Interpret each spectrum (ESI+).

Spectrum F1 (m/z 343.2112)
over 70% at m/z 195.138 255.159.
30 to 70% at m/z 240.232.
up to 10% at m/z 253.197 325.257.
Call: Unknown. Retention 17.5 min.

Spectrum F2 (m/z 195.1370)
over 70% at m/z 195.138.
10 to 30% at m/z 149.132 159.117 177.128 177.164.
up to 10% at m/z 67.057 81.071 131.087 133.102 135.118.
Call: Ion formula C12H19O2+; adduct and structure open. Possibly an in-source product of F1. Retention 17.6 min.
Assigned peaks: 195.138 = C12H19O2+ (precursor); 177.128 = C12H17O+ (H2O lost); 159.117 = C12H15+ (2 H2O lost); 149.132 = C11H17+ (CH2O2 lost); 135.118 = C10H15+ (C2H4O2 lost); 133.102 = C10H13+ (C2H6O2 lost); 131.087 = C10H11+ (C2H8O2 lost); 81.071 = C6H9+

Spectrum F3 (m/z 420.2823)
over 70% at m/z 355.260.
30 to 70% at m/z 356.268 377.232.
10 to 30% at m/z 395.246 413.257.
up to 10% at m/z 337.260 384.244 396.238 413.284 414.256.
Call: Unknown. Retention 17.7 min.

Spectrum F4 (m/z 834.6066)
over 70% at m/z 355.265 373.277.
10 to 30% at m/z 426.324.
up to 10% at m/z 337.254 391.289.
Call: Ion formula C48H84NO10+; adduct and structure open. Retention 17.7 min.
Assigned peaks: 426.324 = C24H44NO5+; 373.277 = C24H37O3+; 355.265 = C24H35O2+; 337.254 = C24H33O+

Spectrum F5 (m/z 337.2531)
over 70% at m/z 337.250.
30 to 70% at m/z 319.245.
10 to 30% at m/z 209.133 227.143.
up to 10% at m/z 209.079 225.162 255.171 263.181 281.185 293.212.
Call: Ion formula probably C24H33O+. Retention 17.7 min.
Assigned peaks: 337.250 = C24H33O+ (precursor); 319.245 = C24H31+ (H2O lost); 263.181 = C20H23+ (C4H10O lost); 227.143 = C16H19O+; 225.162 = C17H21+; 209.133 = C16H17+

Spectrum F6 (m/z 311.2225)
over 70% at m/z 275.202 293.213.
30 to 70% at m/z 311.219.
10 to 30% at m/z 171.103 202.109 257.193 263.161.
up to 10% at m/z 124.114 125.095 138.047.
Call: Ion formula C18H31O4+; adduct and structure open. Retention 17.7 min.
Assigned peaks: 311.219 = C18H31O4+ (precursor); 293.213 = C18H29O3+ (H2O lost); 275.202 = C18H27O2+ (2 H2O lost); 257.193 = C18H25O+ (3 H2O lost); 171.103 = C9H15O3+; 125.095 = C8H13O+

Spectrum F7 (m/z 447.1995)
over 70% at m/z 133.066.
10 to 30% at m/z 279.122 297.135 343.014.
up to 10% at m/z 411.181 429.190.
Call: Ion formula C24H31O8+; adduct and structure open. Retention 17.8 min.
Assigned peaks: 429.190 = C24H29O7+ (H2O lost); 297.135 = C15H21O6+; 279.122 = C15H19O5+; 133.066 = C9H9O+

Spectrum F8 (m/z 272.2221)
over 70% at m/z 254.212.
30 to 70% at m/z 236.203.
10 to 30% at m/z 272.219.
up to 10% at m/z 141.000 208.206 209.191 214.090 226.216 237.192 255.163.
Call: Likely formula C15H29NO3 ([M+H]+, ion C15H30NO3+). Retention 17.9 min.
Assigned peaks: 254.212 = C15H28NO2+ (H2O lost); 236.203 = C15H26NO+ (2 H2O lost); 208.206 = C14H26N+ (CH2O2 + H2O lost)

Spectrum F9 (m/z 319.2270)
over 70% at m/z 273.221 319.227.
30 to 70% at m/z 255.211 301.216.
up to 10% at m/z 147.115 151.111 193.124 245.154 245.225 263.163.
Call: Likely formula C20H30O3 ([M+H]+, ion C20H31O3+). Retention 17.9 min.
Assigned peaks: 319.227 = C20H31O3+ (precursor); 301.216 = C20H29O2+ (H2O lost); 273.221 = C19H29O+ (CH2O2 lost); 263.163 = C16H23O3+ (C4H8 lost); 255.211 = C19H27+ (CH2O2 + H2O lost); 245.225 = C18H29+ (C2H2O3 lost); 193.124 = C12H17O2+
Candidates, with the chance of each: Isosteviol, CC12CCC3C(CCC4C(C)(C(=O)O)CCCC34C)(CC1=O)C2 as [M+H]+: 12%; Steviol, C=C1CC23CCC4C(C)(C(=O)O)CCCC4(C)C2CCC1(O)C3 as [M+H]+: 9%; C=C1CCC2C(C)(C(=O)O)CCCC2(C)C1CCC(=CCO)CO as [M+H-H2O]+: 7%; CC(C)C1=CC2(O)CCC3C(C)(C)CCCC34C(=O)OC24CC1 as [M+H]+: 5%; not listed: 67%

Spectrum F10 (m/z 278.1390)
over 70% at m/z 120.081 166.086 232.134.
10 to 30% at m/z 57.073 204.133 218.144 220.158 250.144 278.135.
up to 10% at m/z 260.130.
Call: Likely formula C15H19NO4 ([M+H]+, ion C15H20NO4+). Retention 18.0 min.
Assigned peaks: 260.130 = C15H18NO3+ (H2O lost); 250.144 = C14H20NO3+ (CO lost); 232.134 = C14H18NO2+ (CH2O2 lost); 166.086 = C9H12NO2+; 120.081 = C8H10N+
Candidates for C15H19NO4 [M+H]+, with the chance of each: CC(C)CC(=O)C(=O)NC(Cc1ccccc1)C(=O)O (in silico): 7%; 2-(5-oxohexanoylamino)-3-phenylpropanoic acid, CC(=O)CCCC(=O)NC(Cc1ccccc1)C(=O)O: 5%; not listed: 88%

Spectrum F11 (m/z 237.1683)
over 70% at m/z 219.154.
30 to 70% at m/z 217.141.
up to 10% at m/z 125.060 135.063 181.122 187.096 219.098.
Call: Unknown. Retention 18.1 min.

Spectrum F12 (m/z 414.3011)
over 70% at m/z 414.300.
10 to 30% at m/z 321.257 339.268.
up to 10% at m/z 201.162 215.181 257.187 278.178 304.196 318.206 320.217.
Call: Ion formula C26H40NO3+; adduct and structure open. Class: Steroids and steroid derivatives. Retention 18.2 min.
Assigned peaks: 414.300 = C26H40NO3+ (precursor); 339.268 = C24H35O+ (C2H5NO2 lost); 321.257 = C24H33+ (C2H7NO3 lost); 318.206 = C19H28NO3+ (C7H12 lost); 278.178 = C16H24NO3+; 215.181 = C16H23+

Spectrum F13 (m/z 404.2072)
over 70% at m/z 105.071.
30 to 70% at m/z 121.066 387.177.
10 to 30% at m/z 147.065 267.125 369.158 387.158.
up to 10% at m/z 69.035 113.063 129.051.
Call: Likely formula C22H26O6 ([M+NH4]+, ion C22H30NO6+). Retention 18.2 min.
Assigned peaks: 267.125 = C14H19O5+; 147.065 = C6H11O4+; 121.066 = C8H9O+; 105.071 = C8H9+; 69.035 = C4H5O+
Candidates for C22H26O6 [M+NH4]+, with the chance of each: Cc1ccc(C2OC3COC(c4ccc(C)cc4)OC3C(C(O)CO)O2)cc1: 31%; CC1(c2ccccc2)OC2COC(C)(c3ccccc3)OC2C(C(O)CO)O1: 5%; Cc1ccc(C2OCC(C3OC(c4ccc(C)cc4)OC3C(O)CO)O2)cc1: 5%; Cc1ccc(C2OCC(C(O)C(O)C3COC(c4ccc(C)cc4)O3)O2)cc1: 4%; Cc1ccccc1C1OC2COC(c3ccccc3C)OC2C(C(O)CO)O1: 3%; not listed: 52%

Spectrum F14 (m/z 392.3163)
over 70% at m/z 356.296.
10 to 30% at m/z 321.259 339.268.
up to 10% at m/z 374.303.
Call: Ion formula C24H42NO3+; adduct and structure open. Retention 18.3 min.
Assigned peaks: 374.303 = C24H40NO2+ (H2O lost); 356.296 = C24H38NO+ (2 H2O lost); 339.268 = C24H35O+ (2 H2O + NH3 lost); 321.259 = C24H33+ (H9NO3 lost)

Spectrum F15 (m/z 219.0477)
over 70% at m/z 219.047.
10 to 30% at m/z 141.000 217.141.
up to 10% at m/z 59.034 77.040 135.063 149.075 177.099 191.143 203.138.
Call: Ion formula C12H11O2S+; adduct and structure open. This ion alone may not settle the call. Retention 18.3 min.
Assigned peaks: 219.047 = C12H11O2S+ (precursor); 141.000 = C6H5O2S+ (C6H6 lost); 77.040 = C6H5+

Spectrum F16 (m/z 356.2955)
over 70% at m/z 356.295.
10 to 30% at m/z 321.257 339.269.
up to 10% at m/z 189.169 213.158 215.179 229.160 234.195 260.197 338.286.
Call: Ion formula probably C24H38NO+. Retention 18.3 min.
Assigned peaks: 356.295 = C24H38NO+ (precursor); 339.269 = C24H35O+ (NH3 lost); 338.286 = C24H36N+ (H2O lost); 321.257 = C24H33+ (H2O + NH3 lost); 229.160 = C16H21O+; 215.179 = C16H23+

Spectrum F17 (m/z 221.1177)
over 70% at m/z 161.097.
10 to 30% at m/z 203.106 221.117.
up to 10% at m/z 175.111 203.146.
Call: Ion formula C13H17O3+; adduct and structure open. Retention 18.3 min.
Assigned peaks: 221.117 = C13H17O3+ (precursor); 203.106 = C13H15O2+ (H2O lost); 175.111 = C12H15O+ (CH2O2 lost); 161.097 = C11H13O+ (C2H4O2 lost)

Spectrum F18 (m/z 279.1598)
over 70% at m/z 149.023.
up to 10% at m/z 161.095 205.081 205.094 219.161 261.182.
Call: Likely formula C16H22O4 ([M+H]+, ion C16H23O4+). Retention 18.3 min.
Assigned peaks: 161.095 = C11H13O+; 149.023 = C8H5O3+
Candidates for C16H22O4 [M+H]+, with the chance of each: Dibutyl phthalate, CCCCOC(=O)c1ccccc1C(=O)OCCCC: 25%; Butyl isobutyl phthalate, CCCCOC(=O)c1ccccc1C(=O)OCC(C)C: 10%; Octyl hydrogen phthalate, CCCCCCCCOC(=O)c1ccccc1C(=O)O: 3%; Diisobutyl phthalate, CC(C)COC(=O)c1ccccc1C(=O)OCC(C)C: 3%; not listed: 59%

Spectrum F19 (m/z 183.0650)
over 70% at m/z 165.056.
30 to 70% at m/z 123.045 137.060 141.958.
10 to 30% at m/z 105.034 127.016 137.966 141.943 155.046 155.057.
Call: Likely formula C9H10O4 ([M+H]+, ion C9H11O4+). Retention 18.4 min.
Assigned peaks: 165.056 = C9H9O3+ (H2O lost); 137.060 = C8H9O2+ (CH2O2 lost); 123.045 = C7H7O2+ (C2H4O2 lost); 105.034 = C7H5O+ (C2H6O3 lost)
Candidates for C9H10O4 [M+H]+, with the chance of each: Dihydrocaffeic acid, O=C(O)CCc1ccc(O)c(O)c1: 15%; COc1ccc(CC(=O)O)cc1O: 5%; 4-Hydroxyphenyllactic acid, CC(O)(C(=O)O)c1ccc(O)cc1: 4%; not listed: 76%

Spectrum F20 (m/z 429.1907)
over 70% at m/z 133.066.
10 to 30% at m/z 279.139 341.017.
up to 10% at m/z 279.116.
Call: Ion formula C24H29O7+; adduct and structure open. This ion alone may not settle the call. Retention 18.4 min.
Assigned peaks: 279.139 = C19H19O2+; 279.116 = C22H15+; 133.066 = C9H9O+

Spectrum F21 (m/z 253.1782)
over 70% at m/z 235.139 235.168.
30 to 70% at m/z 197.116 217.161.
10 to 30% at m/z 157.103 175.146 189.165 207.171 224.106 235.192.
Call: Ion formula C15H25O3+; adduct and structure open. Retention 18.4 min.
Assigned peaks: 235.168 = C15H23O2+ (H2O lost); 217.161 = C15H21O+ (2 H2O lost); 197.116 = C11H17O3+ (C4H8 lost); 189.165 = C14H21+ (CH2O2 + H2O lost)

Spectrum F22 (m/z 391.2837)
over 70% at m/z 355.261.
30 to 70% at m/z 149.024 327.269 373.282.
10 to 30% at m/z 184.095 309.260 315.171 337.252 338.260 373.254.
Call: Ion formula C24H39O4+; adduct and structure open. Class: Steroids and steroid derivatives. Retention 18.5 min.
Assigned peaks: 355.261 = C24H35O2+ (2 H2O lost); 337.252 = C24H33O+ (3 H2O lost); 327.269 = C23H35O+ (CH2O2 + H2O lost); 309.260 = C23H33+ (CH6O4 lost); 149.024 = C8H5O3+

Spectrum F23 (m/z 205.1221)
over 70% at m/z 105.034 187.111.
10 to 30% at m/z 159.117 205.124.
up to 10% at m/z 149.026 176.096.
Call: Ion formula C13H17O2+; adduct and structure open. Class: Organooxygen compounds. Retention 18.5 min.
Assigned peaks: 205.124 = C13H17O2+ (precursor); 187.111 = C13H15O+ (H2O lost); 159.117 = C12H15+ (CH2O2 lost); 105.034 = C7H5O+

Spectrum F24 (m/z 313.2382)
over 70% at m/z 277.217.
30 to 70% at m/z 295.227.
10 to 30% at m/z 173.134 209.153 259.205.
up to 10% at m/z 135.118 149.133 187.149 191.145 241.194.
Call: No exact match. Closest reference: 3alpha,6beta,7beta,12alpha-Tetrahydroxy-5beta-cholan-24-oic Acid, CC(CCC(=O)O)C1CCC2C3C(O)C(O)C4CC(O)CCC4(C)C3CC(O)C12C ([M+H-2H2O]+ 389.2686), shifted by -76.0313 (-C6H4). Ion formula C18H33O4+. The scaffold is a hypothesis. Retention 18.5 min.
Assigned peaks: 295.227 = C18H31O3+ (H2O lost); 277.217 = C18H29O2+ (2 H2O lost); 259.205 = C18H27O+ (3 H2O lost); 241.194 = C18H25+ (H8O4 lost); 149.133 = C11H17+; 135.118 = C10H15+

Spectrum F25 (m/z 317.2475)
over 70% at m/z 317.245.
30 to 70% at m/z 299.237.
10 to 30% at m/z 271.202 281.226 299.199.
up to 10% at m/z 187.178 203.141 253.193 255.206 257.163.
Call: Likely formula C21H32O2 ([M+H]+, ion C21H33O2+). Retention 18.5 min.
Assigned peaks: 317.245 = C21H33O2+ (precursor); 299.237 = C21H31O+ (H2O lost); 281.226 = C21H29+ (2 H2O lost); 253.193 = C19H25+ (C2H8O2 lost)
Candidates for C21H32O2 [M+H]+, with the chance of each: 5beta-pregnan-3,20-dione, CC(=O)C1CCC2C3CCC4CC(=O)CCC4(C)C3CCC12C: 24%; pregnenolone, CC(=O)C1CCC2C3CC=C4CC(O)CCC4(C)C3CCC12C: 11%; Norboletone, CCC1(O)CCC2C3CCC4=CC(=O)CCC4C3CCC21CC: 5%; not listed: 60%

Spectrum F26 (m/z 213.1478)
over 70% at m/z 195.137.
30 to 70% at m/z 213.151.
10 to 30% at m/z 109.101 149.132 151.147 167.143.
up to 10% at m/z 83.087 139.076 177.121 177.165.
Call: Likely formula C12H20O3 ([M+H]+, ion C12H21O3+). Retention 18.5 min.
Assigned peaks: 213.151 = C12H21O3+ (precursor); 195.137 = C12H19O2+ (H2O lost); 167.143 = C11H19O+ (CH2O2 lost); 151.147 = C11H19+ (CH2O3 lost); 149.132 = C11H17+ (CH2O2 + H2O lost); 139.076 = C8H11O2+ (C4H10O lost); 109.101 = C8H13+

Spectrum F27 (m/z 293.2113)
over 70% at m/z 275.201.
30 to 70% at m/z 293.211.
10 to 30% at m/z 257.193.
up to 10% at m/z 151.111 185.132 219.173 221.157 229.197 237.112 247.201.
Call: Ion formula C18H29O3+; adduct and structure open. Retention 18.5 min.
Assigned peaks: 293.211 = C18H29O3+ (precursor); 275.201 = C18H27O2+ (H2O lost); 257.193 = C18H25O+ (2 H2O lost); 229.197 = C17H25+ (CH2O2 + H2O lost); 151.111 = C10H15O+

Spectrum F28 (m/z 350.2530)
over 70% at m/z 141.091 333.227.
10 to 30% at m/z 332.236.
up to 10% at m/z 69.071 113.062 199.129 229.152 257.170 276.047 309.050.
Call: Likely formula C17H32O6 ([M+NH4]+, ion C17H36NO6+). Retention 18.6 min.
Assigned peaks: 333.227 = C17H33O6+ (NH3 lost); 141.091 = C8H13O2+; 69.071 = C5H9+

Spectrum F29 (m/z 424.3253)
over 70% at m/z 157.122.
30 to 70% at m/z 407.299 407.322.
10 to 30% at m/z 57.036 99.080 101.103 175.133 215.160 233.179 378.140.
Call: Ion formula C21H46NO7+; adduct and structure open. Retention 18.6 min.
Assigned peaks: 407.299 = C21H43O7+ (NH3 lost); 175.133 = C9H19O3+; 157.122 = C9H17O2+; 99.080 = C6H11O+

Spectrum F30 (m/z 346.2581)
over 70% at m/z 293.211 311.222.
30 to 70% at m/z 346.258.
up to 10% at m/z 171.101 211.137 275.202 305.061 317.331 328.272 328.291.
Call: Likely formula C18H32O5 ([M+NH4]+, ion C18H36NO5+). Retention 18.7 min.
Assigned peaks: 346.258 = C18H36NO5+ (precursor); 311.222 = C18H31O4+ (H2O + NH3 lost); 293.211 = C18H29O3+ (2 H2O + NH3 lost); 275.202 = C18H27O2+ (H9NO3 lost); 171.101 = C9H15O3+

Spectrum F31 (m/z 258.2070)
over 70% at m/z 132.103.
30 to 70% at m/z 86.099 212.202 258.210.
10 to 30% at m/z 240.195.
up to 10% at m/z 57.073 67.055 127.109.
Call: Likely formula C14H27NO3 ([M+H]+, ion C14H28NO3+). Class: Carboxylic acids and derivatives. Retention 18.7 min.
Assigned peaks: 258.210 = C14H28NO3+ (precursor); 240.195 = C14H26NO2+ (H2O lost); 212.202 = C13H26NO+ (CH2O2 lost); 132.103 = C6H14NO2+; 67.055 = C5H7+
Candidates for C14H27NO3 [M+H]+, with the chance of each: Leu-C8:0, CCCCCCCC(=O)NC(CC(C)C)C(=O)O: 14%; 3-methyl-2-(octanoylamino)pentanoic acid, CCCCCCCC(=O)NC(C(=O)O)C(C)CC (in silico): 6%; not listed: 80%

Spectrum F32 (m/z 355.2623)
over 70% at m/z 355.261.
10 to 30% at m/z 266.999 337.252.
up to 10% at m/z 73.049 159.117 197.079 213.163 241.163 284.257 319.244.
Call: Ion formula C24H35O2+; adduct and structure open. Retention 18.8 min.
Assigned peaks: 355.261 = C24H35O2+ (precursor); 337.252 = C24H33O+ (H2O lost); 319.244 = C24H31+ (2 H2O lost); 213.163 = C16H21+; 159.117 = C12H15+

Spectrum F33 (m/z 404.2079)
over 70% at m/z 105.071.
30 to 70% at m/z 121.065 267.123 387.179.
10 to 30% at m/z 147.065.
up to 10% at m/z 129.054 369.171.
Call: Likely formula C22H26O6 ([M+NH4]+, ion C22H30NO6+). Retention 18.8 min.
Assigned peaks: 387.179 = C22H27O6+ (NH3 lost); 369.171 = C22H25O5+ (H2O + NH3 lost); 267.123 = C14H19O5+; 147.065 = C6H11O4+; 129.054 = C6H9O3+; 121.065 = C8H9O+; 105.071 = C8H9+
Candidates for C22H26O6 [M+NH4]+, with the chance of each: Cc1ccc(C2OC3COC(c4ccc(C)cc4)OC3C(C(O)CO)O2)cc1: 47%; Cc1cccc(C2OC3COC(c4cccc(C)c4)OC3C(C(O)CO)O2)c1: 6%; Cc1ccccc1C1OC2COC(c3ccccc3C)OC2C(C(O)CO)O1: 5%; Cc1ccc(C2OCC(C3OC(c4ccc(C)cc4)OC3C(O)CO)O2)cc1: 4%; not listed: 38%

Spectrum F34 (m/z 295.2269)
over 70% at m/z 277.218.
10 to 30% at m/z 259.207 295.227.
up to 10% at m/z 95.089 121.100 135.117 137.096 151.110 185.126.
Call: Likely formula C18H30O3 ([M+H]+, ion C18H31O3+). Retention 18.8 min.
Assigned peaks: 295.227 = C18H31O3+ (precursor); 277.218 = C18H29O2+ (H2O lost); 259.207 = C18H27O+ (2 H2O lost); 137.096 = C9H13O+; 135.117 = C10H15+

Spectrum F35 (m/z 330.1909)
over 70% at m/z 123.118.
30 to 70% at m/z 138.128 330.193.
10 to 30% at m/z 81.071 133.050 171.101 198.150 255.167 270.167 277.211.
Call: Likely formula C16H27NO6 ([M+H]+, ion C16H28NO6+). Retention 18.9 min.
Assigned peaks: 330.193 = C16H28NO6+ (precursor); 198.150 = C11H20NO2+; 171.101 = C9H15O3+; 138.128 = C9H16N+; 133.050 = C5H9O4+; 123.118 = C9H15+; 81.071 = C6H9+

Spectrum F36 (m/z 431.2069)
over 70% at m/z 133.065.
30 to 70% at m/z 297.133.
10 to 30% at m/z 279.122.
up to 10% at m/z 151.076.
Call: Likely formula C24H30O7 ([M+H]+, ion C24H31O7+). Class: Benzene and substituted derivatives. Retention 18.9 min.
Assigned peaks: 297.133 = C15H21O6+; 279.122 = C15H19O5+; 133.065 = C9H9O+

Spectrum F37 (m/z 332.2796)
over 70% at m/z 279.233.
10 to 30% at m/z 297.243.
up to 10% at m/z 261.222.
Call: Likely formula C18H34O4 ([M+NH4]+, ion C18H38NO4+). Retention 19.1 min.
Assigned peaks: 297.243 = C18H33O3+ (H2O + NH3 lost); 279.233 = C18H31O2+ (2 H2O + NH3 lost); 261.222 = C18H29O+ (H9NO3 lost)

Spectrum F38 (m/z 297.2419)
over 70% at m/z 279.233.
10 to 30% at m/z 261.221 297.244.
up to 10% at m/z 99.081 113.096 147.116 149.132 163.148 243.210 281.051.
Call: Ion formula C18H33O3+; adduct and structure open. Retention 19.1 min.
Assigned peaks: 297.244 = C18H33O3+ (precursor); 279.233 = C18H31O2+ (H2O lost); 261.221 = C18H29O+ (2 H2O lost); 243.210 = C18H27+ (3 H2O lost); 149.132 = C11H17+; 147.116 = C11H15+; 113.096 = C7H13O+; 99.081 = C6H11O+

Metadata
MS platform: TripleTOF 5600
Run details: run type: pooled QC; method: TripleTOF 5600+ positive, Phenyl-Hexyl nanoLC
Title: Untargeted Metabolomics of cell-free extracts from Aspergillus sydowii grown under low- and high-salt conditions
MassIVE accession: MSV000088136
